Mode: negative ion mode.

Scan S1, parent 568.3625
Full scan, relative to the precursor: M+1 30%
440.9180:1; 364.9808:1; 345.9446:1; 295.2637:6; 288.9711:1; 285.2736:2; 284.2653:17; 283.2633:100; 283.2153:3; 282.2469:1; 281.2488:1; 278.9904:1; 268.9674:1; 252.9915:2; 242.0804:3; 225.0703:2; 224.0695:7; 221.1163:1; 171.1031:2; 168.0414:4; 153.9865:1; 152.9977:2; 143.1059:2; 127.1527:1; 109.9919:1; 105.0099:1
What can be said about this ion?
Lipid LPC 18:0 (C26H54NO7P, [M+HCOO]-); chains and positions are not fixed. (p = 0.93). RT = 9.4 min Energy setting: 43.

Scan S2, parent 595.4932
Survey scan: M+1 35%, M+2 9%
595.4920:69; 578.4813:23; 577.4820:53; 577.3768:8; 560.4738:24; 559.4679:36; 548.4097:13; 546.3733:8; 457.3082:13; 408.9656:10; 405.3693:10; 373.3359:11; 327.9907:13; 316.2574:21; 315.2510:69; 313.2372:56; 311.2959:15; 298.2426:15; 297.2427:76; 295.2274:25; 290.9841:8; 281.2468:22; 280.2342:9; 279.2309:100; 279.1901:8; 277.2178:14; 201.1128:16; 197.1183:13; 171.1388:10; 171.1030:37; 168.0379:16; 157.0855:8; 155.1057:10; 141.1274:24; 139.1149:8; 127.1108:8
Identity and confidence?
Fragments: 315.2510 C18H35O4-, 297.2427 C18H33O3-, 279.2309 C18H31O2-. Composition C36H67O6-; not identified further. (p = 0.98). RT = 10.2 min Energy setting: 45.

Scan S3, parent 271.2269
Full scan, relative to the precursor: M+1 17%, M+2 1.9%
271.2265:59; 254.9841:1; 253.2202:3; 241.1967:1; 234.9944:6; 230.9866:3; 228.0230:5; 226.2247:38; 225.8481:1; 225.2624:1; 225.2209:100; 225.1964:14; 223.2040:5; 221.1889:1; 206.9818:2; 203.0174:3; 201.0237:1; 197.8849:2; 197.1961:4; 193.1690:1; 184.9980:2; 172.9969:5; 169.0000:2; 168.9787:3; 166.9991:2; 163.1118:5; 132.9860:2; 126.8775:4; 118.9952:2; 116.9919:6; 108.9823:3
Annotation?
Composition C16H31O3-; not identified further. Likely class: Fatty Acyls. (p = 0.99). RT = 8.7 min Energy setting: 19.

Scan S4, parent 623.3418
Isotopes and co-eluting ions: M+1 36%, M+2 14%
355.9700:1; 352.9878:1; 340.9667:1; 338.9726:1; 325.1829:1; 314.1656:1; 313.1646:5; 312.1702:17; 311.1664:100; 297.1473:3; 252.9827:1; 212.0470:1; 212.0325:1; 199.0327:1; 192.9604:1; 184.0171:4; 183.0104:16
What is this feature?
Composition C34H55O6S2-; not identified further. Likely class: Benzene and substituted derivatives. Another ion of the same compound would help confirm this. (p = 0.98). RT = 8.3 min Energy setting: 47.4.

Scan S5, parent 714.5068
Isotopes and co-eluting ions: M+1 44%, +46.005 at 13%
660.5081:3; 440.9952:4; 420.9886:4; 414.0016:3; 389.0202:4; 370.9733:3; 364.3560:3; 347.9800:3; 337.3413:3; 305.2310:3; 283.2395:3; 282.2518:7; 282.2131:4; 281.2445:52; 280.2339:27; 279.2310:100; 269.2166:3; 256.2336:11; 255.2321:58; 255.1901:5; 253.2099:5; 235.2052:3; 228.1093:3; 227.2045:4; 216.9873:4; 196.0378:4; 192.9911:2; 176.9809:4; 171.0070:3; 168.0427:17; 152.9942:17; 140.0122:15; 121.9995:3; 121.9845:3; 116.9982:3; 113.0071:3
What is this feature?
Fragments: 279.2310 C18H31O2-, 255.2321 C16H31O2-, 168.0427 C4H11NO4P-, 152.9942 C3H6O5P-. PE 16:0_18:2, C39H74NO8P, [M-H]-; phosphatidylethanolamine by its class-specific fragments. RT = 10.9 min Energy setting: 54.7.

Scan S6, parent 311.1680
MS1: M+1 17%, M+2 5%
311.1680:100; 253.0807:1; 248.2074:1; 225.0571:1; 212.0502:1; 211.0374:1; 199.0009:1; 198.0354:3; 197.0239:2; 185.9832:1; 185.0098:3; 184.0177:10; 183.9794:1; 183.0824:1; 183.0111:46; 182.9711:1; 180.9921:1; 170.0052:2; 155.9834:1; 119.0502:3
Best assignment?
Ion C17H27O3S-, likely [M-H]- of C17H28O3S; structure open. Likely class: Benzene and substituted derivatives. (p = 0.98). RT = 8.3 min Energy setting: 22.
Structure candidates for C17H28O3S [M-H]-, most likely first: 4-undecan-3-ylbenzenesulfonic acid, CCCCCCCCC(CC)c1ccc(S(=O)(=O)O)cc1 (13%); 4-undecan-6-ylbenzenesulfonic acid, CCCCCC(CCCCC)c1ccc(S(=O)(=O)O)cc1 (11%); C11-LAS, CCCCCCC(CCCC)c1ccc(S(=O)(=O)O)cc1 (7%); 4-undecan-2-ylbenzenesulfonic acid, CCCCCCCCCC(C)c1ccc(S(=O)(=O)O)cc1 (7%); none of these (62%)

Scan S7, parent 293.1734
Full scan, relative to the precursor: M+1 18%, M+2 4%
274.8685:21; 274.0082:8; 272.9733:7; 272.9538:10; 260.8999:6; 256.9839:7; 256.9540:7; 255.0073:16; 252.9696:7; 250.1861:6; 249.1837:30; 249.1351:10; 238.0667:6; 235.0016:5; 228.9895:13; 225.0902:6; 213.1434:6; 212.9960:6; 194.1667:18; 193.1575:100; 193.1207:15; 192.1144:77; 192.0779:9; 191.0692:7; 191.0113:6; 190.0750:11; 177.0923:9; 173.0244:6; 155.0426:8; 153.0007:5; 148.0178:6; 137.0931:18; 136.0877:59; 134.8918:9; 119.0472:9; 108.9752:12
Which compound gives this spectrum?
Composition C17H25O4-; not identified further. (p = 0.98). RT = 5.8 min Energy setting: 21.

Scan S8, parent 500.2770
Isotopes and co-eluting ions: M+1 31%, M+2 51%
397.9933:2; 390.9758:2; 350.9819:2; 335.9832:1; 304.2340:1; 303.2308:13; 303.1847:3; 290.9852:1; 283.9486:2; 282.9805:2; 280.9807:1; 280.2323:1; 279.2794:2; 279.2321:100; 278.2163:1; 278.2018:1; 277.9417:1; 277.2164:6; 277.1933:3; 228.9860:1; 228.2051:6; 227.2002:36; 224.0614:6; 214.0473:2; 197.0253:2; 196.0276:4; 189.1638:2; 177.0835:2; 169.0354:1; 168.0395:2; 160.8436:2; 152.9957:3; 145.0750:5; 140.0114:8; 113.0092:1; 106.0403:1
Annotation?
Fragments: 303.2308 C20H31O2-, 279.2321 C18H31O2-, 227.2002 C14H27O2-, 140.0114 C2H7NO4P-. Lipid: LPE 20:4 (C25H44NO7P, [M-H]-). RT = 8.5 min Energy setting: 38.

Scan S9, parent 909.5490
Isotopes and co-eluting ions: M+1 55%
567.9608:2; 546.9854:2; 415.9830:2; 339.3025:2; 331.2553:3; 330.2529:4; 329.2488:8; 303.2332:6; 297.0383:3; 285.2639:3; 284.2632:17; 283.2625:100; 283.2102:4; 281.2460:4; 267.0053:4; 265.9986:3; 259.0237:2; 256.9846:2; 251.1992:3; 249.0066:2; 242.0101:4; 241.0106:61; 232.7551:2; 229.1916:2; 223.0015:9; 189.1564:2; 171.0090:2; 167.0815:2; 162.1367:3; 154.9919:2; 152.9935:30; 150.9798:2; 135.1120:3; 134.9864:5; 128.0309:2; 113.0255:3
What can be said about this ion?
Main product ions: 283.2625 C18H35O2-, 241.0106 C6H10O8P-. Ion C49H82O13P-, likely [M-H]- of C49H83O13P; structure open. Likely class: Glycerophospholipids. (p = 0.95). RT = 11.5 min Energy setting: 70.3.

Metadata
Sample origin: Homo sapiens
MS platform: Agilent 6550 QTOF
Clinical group: unexplained infertility
Material: follicular fluid
Method: RPLC negative mode
Sample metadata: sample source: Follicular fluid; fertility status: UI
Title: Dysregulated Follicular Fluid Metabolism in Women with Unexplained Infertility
